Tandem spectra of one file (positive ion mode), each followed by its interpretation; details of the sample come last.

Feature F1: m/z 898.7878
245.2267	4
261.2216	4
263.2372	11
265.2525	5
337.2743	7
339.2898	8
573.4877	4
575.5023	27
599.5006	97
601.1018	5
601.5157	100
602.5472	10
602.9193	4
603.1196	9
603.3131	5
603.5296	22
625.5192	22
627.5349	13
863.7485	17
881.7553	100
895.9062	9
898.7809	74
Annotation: Lipid: TG 54:5 (C57H100O6, [M+NH4]+). Retention 618 s.
Assigned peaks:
- 898.7809 = C57H104NO6+ precursor
- 881.7553 = C57H101O6+ (NH3 lost)
- 863.7485 = C57H99O5+ (H2O + NH3 lost)
- 627.5349 = C41H71O4+
- 625.5192 = C41H69O4+
- 601.5157 = C39H69O4+
- 599.5006 = C39H67O4+
- 575.5023 = C37H67O4+
- 339.2898 = C21H39O3+
- 337.2743 = C21H37O3+
- 265.2525 = C18H33O+
- 263.2372 = C18H31O+
- 261.2216 = C18H29O+

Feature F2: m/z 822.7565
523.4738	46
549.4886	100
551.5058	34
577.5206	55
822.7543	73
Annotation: triacylglycerol; TG 48:1; C51H96O6; [M+NH4]+. Retention 623 s.
Assigned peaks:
- 822.7543 = C51H100NO6+ precursor
- 577.5206 = C37H69O4+
- 551.5058 = C35H67O4+
- 549.4886 = C35H65O4+
- 523.4738 = C33H63O4+

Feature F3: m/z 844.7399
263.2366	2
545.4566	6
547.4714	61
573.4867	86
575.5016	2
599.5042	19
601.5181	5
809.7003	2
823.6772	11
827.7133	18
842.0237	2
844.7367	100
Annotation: [M+NH4]+ of TG 50:4, C53H94O6 (rule-based lipid annotation). Retention 598 s.
Assigned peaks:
- 844.7367 = C53H98NO6+ precursor
- 827.7133 = C53H95O6+ (NH3 lost)
- 601.5181 = C39H69O4+
- 599.5042 = C39H67O4+
- 573.4867 = C37H65O4+
- 547.4714 = C35H63O4+
- 545.4566 = C35H61O4+

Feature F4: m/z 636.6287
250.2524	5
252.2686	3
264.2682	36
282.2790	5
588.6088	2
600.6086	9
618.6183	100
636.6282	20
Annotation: Lipid: Cer 18:1;O2/23:0 (C41H81NO3, [M+H]+). Retention 525 s.
Assigned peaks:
- 636.6282 = C41H82NO3+ precursor
- 618.6183 = C41H80NO2+ (H2O lost)
- 600.6086 = C41H78NO+ (2 H2O lost)
- 282.2790 = C18H36NO+
- 264.2682 = C18H34N+
- 250.2524 = C17H32N+

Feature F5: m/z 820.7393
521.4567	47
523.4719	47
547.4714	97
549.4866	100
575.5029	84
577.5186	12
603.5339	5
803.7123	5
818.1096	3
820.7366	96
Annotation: Level 3: TG 48:2 | C51H94O6 | [M+NH4]+. Retention 610 s.
Assigned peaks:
- 820.7366 = C51H98NO6+ precursor
- 803.7123 = C51H95O6+ (NH3 lost)
- 603.5339 = C39H71O4+
- 577.5186 = C37H69O4+
- 575.5029 = C37H67O4+
- 549.4866 = C35H65O4+
- 547.4714 = C35H63O4+
- 523.4719 = C33H63O4+
- 521.4567 = C33H61O4+

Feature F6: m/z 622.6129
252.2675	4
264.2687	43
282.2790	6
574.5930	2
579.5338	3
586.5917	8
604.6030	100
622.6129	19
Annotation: ceramide; Cer 18:1;O2/22:0; C40H79NO3; [M+H]+. Retention 510 s.
Assigned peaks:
- 622.6129 = C40H80NO3+ precursor
- 604.6030 = C40H78NO2+ (H2O lost)
- 586.5917 = C40H76NO+ (2 H2O lost)
- 282.2790 = C18H36NO+
- 264.2687 = C18H34N+

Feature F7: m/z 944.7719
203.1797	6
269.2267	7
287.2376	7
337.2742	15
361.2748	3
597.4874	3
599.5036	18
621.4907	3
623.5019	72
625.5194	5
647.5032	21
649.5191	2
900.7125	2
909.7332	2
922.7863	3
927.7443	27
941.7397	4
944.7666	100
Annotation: triacylglycerol; TG 58:10; C61H98O6; [M+NH4]+. Retention 598 s.
Assigned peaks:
- 944.7666 = C61H102NO6+ precursor
- 927.7443 = C61H99O6+ (NH3 lost)
- 647.5032 = C43H67O4+
- 625.5194 = C41H69O4+
- 623.5019 = C41H67O4+
- 599.5036 = C39H67O4+
- 597.4874 = C39H65O4+
- 361.2748 = C23H37O3+
- 337.2742 = C21H37O3+
- 287.2376 = C20H31O+
- 269.2267 = C20H29+
- 203.1797 = C15H23+

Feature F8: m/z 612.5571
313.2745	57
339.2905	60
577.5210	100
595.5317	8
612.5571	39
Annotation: Fragments are those of a diacylglycerol. Mass fits DG 16:0_18:1, C37H70O5, as [M+NH4]+. Retention 482 s.
Assigned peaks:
- 612.5571 = C37H74NO5+ precursor
- 595.5317 = C37H71O5+ (NH3 lost)
- 577.5210 = C37H69O4+ (H2O + NH3 lost)
- 339.2905 = C21H39O3+
- 313.2745 = C19H37O3+

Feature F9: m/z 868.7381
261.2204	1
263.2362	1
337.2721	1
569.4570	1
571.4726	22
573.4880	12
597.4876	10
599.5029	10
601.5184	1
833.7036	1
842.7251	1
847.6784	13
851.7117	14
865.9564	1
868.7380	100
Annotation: triacylglycerol; TG 52:6; C55H94O6; [M+NH4]+. Retention 591 s.
Assigned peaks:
- 868.7380 = C55H98NO6+ precursor
- 851.7117 = C55H95O6+ (NH3 lost)
- 833.7036 = C55H93O5+ (H2O + NH3 lost)
- 599.5029 = C39H67O4+
- 597.4876 = C39H65O4+
- 573.4880 = C37H65O4+
- 571.4726 = C37H63O4+
- 337.2721 = C21H37O3+

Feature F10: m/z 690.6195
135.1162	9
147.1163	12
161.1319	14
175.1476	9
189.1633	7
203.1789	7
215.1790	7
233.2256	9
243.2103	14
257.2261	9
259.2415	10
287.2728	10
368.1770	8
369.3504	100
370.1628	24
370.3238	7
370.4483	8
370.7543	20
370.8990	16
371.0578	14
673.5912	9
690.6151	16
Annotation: Lipid: CE 20:4 (C47H76O2, [M+NH4]+). Retention 636 s.
Assigned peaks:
- 690.6151 = C47H80NO2+ precursor
- 673.5912 = C47H77O2+ (NH3 lost)
- 369.3504 = C27H45+
- 287.2728 = C21H35+
- 259.2415 = C19H31+
- 257.2261 = C19H29+
- 243.2103 = C18H27+
- 233.2256 = C17H29+
- 215.1790 = C16H23+
- 203.1789 = C15H23+
- 189.1633 = C14H21+
- 175.1476 = C13H19+
- 161.1319 = C12H17+
- 147.1163 = C11H15+
- 135.1162 = C10H15+

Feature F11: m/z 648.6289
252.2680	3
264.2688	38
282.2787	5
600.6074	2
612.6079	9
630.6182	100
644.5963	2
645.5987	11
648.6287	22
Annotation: ceramide; Cer 18:1;O2/24:1; C42H81NO3; [M+H]+. Double-bond positions are not determined. Retention 511 s.
Assigned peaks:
- 648.6287 = C42H82NO3+ precursor
- 630.6182 = C42H80NO2+ (H2O lost)
- 612.6079 = C42H78NO+ (2 H2O lost)
- 282.2787 = C18H36NO+
- 264.2688 = C18H34N+

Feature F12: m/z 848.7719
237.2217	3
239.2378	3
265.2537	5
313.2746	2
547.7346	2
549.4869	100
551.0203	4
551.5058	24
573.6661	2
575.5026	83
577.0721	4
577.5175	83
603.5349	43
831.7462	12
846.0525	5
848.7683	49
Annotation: Lipid: TG 50:2 (C53H98O6, [M+NH4]+). Sum composition; the individual chains are not resolved. Retention 623 s.
Assigned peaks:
- 848.7683 = C53H102NO6+ precursor
- 831.7462 = C53H99O6+ (NH3 lost)
- 603.5349 = C39H71O4+
- 577.5175 = C37H69O4+
- 575.5026 = C37H67O4+
- 551.5058 = C35H67O4+
- 549.4869 = C35H65O4+
- 265.2537 = C18H33O+

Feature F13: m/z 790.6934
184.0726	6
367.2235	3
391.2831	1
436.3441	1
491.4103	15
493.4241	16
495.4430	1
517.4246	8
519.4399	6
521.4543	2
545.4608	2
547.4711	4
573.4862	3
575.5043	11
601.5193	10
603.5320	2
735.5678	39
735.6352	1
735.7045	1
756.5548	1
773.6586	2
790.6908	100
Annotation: Lipid: TG 46:3 (C49H88O6, [M+NH4]+). Retention 582 s.
Assigned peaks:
- 790.6908 = C49H92NO6+ precursor
- 603.5320 = C39H71O4+ (C10H21NO2 lost)
- 601.5193 = C39H69O4+ (C10H23NO2 lost)
- 575.5043 = C37H67O4+
- 573.4862 = C37H65O4+
- 547.4711 = C35H63O4+
- 521.4543 = C33H61O4+
- 519.4399 = C33H59O4+
- 517.4246 = C33H57O4+
- 493.4241 = C31H57O4+
- 491.4103 = C31H55O4+

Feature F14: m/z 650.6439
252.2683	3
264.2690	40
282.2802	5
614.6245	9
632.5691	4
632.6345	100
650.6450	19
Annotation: ceramide; Cer 18:1;O2/24:0; C42H83NO3; [M+H]+. Retention 541 s.
Assigned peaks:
- 650.6450 = C42H84NO3+ precursor
- 632.6345 = C42H82NO2+ (H2O lost)
- 614.6245 = C42H80NO+ (2 H2O lost)
- 282.2802 = C18H36NO+
- 264.2690 = C18H34N+

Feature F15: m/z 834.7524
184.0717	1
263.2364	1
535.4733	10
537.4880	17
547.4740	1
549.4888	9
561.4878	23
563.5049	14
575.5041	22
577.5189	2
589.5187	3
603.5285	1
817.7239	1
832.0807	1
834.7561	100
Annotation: triacylglycerol; TG 49:2; C52H96O6; [M+NH4]+. Retention 617 s.
Assigned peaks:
- 834.7561 = C52H100NO6+ precursor
- 817.7239 = C52H97O6+ (NH3 lost)
- 589.5187 = C38H69O4+
- 577.5189 = C37H69O4+
- 575.5041 = C37H67O4+
- 563.5049 = C36H67O4+
- 561.4878 = C36H65O4+
- 549.4888 = C35H65O4+
- 547.4740 = C35H63O4+
- 537.4880 = C34H65O4+
- 535.4733 = C34H63O4+

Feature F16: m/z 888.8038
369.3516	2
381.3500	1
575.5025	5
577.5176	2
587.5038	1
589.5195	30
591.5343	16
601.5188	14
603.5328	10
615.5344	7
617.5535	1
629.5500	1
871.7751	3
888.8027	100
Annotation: [M+NH4]+ of TG 53:3, C56H102O6 (rule-based lipid annotation). Retention 636 s.
Assigned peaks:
- 888.8027 = C56H106NO6+ precursor
- 871.7751 = C56H103O6+ (NH3 lost)
- 617.5535 = C40H73O4+
- 615.5344 = C40H71O4+
- 603.5328 = C39H71O4+
- 601.5188 = C39H69O4+
- 591.5343 = C38H71O4+
- 589.5195 = C38H69O4+
- 577.5176 = C37H69O4+
- 575.5025 = C37H67O4+
- 369.3516 = C27H45+

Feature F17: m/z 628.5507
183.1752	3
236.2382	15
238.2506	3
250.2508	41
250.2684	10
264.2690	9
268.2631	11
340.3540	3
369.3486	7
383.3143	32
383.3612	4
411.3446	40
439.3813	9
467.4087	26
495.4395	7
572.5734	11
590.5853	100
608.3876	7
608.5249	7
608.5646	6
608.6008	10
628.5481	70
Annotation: Level 3: TG 34:0 | C37H70O6 | [M+NH4]+. Retention 499 s.
Assigned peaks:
- 628.5481 = C37H74NO6+ precursor
- 495.4395 = C31H59O4+ (C6H15NO2 lost)
- 467.4087 = C29H55O4+ (C8H19NO2 lost)
- 439.3813 = C27H51O4+ (C10H23NO2 lost)
- 411.3446 = C25H47O4+
- 383.3143 = C23H43O4+
- 268.2631 = C17H34NO+
- 264.2690 = C18H34N+
- 236.2382 = C16H30N+

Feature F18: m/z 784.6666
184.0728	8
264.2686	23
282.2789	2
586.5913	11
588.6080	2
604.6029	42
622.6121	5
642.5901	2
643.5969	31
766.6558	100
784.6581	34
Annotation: Likely formula C46H89NO8 ([M+H]+, ion C46H90NO8+). Likely class: Sphingolipids. Retention 480 s.
Assigned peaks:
- 784.6581 = C46H90NO8+ precursor
- 766.6558 = C46H88NO7+ (H2O lost)
- 622.6121 = C40H80NO3+ (C6H10O5 lost)
- 604.6029 = C40H78NO2+ (C6H12O6 lost)
- 586.5913 = C40H76NO+ (C6H14O7 lost)
- 264.2686 = C18H34N+

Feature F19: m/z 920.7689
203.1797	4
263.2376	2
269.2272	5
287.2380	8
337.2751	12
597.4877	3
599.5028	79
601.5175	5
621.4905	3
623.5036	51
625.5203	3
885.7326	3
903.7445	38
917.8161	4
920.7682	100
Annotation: Level 3: TG 56:8 | C59H98O6 | [M+NH4]+. Retention 601 s.
Assigned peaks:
- 920.7682 = C59H102NO6+ precursor
- 903.7445 = C59H99O6+ (NH3 lost)
- 885.7326 = C59H97O5+ (H2O + NH3 lost)
- 623.5036 = C41H67O4+
- 601.5175 = C39H69O4+
- 599.5028 = C39H67O4+
- 337.2751 = C21H37O3+
- 287.2380 = C20H31O+
- 269.2272 = C20H29+
- 203.1797 = C15H23+

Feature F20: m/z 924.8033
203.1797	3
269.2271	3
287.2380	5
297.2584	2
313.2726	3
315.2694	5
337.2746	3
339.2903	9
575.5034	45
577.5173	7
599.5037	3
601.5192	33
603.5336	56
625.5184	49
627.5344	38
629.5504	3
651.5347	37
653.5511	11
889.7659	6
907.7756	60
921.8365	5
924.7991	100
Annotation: triacylglycerol; TG 56:6; C59H102O6; [M+NH4]+. Retention 624 s.
Assigned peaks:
- 924.7991 = C59H106NO6+ precursor
- 907.7756 = C59H103O6+ (NH3 lost)
- 889.7659 = C59H101O5+ (H2O + NH3 lost)
- 653.5511 = C43H73O4+
- 651.5347 = C43H71O4+
- 629.5504 = C41H73O4+
- 627.5344 = C41H71O4+
- 625.5184 = C41H69O4+
- 603.5336 = C39H71O4+
- 601.5192 = C39H69O4+
- 599.5037 = C39H67O4+
- 577.5173 = C37H69O4+
- 575.5034 = C37H67O4+
- 339.2903 = C21H39O3+
- 337.2746 = C21H37O3+
- 315.2694 = C22H35O+
- 313.2726 = C19H37O3+
- 287.2380 = C20H31O+
- 269.2271 = C20H29+
- 203.1797 = C15H23+

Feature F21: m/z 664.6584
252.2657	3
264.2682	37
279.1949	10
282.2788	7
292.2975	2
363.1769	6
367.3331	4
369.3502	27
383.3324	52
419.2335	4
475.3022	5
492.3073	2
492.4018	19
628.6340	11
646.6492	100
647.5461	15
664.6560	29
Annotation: Fragments are those of a ceramide. Mass fits Cer 18:1;O2/25:0, C43H85NO3, as [M+H]+. Retention 551 s.
Assigned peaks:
- 664.6560 = C43H86NO3+ precursor
- 646.6492 = C43H84NO2+ (H2O lost)
- 282.2788 = C18H36NO+
- 264.2682 = C18H34N+

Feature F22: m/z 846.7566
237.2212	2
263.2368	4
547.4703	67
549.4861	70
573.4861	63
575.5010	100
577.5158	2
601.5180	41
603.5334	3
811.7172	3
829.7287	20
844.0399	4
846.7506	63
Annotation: triacylglycerol; TG 50:3; C53H96O6; [M+NH4]+. Retention 610 s.
Assigned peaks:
- 846.7506 = C53H100NO6+ precursor
- 829.7287 = C53H97O6+ (NH3 lost)
- 601.5180 = C39H69O4+
- 575.5010 = C37H67O4+
- 573.4861 = C37H65O4+
- 549.4861 = C35H65O4+
- 547.4703 = C35H63O4+
- 263.2368 = C18H31O+

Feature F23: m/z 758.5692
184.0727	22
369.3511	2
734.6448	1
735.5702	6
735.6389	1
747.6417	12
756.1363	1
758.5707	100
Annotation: Fragments are those of a phosphatidylcholine. Mass fits PC 34:2, C42H80NO8P, as [M+H]+. Retention 553 s.
Assigned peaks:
- 758.5707 = C42H81NO8P+ precursor
- 369.3511 = C27H45+
- 184.0727 = C5H15NO4P+

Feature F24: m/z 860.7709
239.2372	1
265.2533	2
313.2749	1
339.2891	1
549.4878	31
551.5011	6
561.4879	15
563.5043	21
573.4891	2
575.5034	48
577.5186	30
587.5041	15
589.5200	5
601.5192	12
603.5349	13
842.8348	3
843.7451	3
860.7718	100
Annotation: [M+NH4]+ of TG 51:3, C54H98O6 (rule-based lipid annotation). Retention 623 s.
Assigned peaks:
- 860.7718 = C54H102NO6+ precursor
- 843.7451 = C54H99O6+ (NH3 lost)
- 603.5349 = C39H71O4+
- 601.5192 = C39H69O4+
- 589.5200 = C38H69O4+
- 587.5041 = C38H67O4+
- 577.5186 = C37H69O4+
- 575.5034 = C37H67O4+
- 563.5043 = C36H67O4+
- 561.4879 = C36H65O4+
- 551.5011 = C35H67O4+
- 549.4878 = C35H65O4+

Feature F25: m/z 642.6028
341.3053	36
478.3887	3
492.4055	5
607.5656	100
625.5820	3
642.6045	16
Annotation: DG 18:0_18:0, C39H76O5, [M+NH4]+; diacylglycerol by its class-specific fragments. Retention 536 s.
Assigned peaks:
- 642.6045 = C39H80NO5+ precursor
- 607.5656 = C39H75O4+ (H2O + NH3 lost)
- 341.3053 = C21H41O3+

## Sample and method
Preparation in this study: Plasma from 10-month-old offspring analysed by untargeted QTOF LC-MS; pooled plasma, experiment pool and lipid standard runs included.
Run type: pooled QC
Dataset: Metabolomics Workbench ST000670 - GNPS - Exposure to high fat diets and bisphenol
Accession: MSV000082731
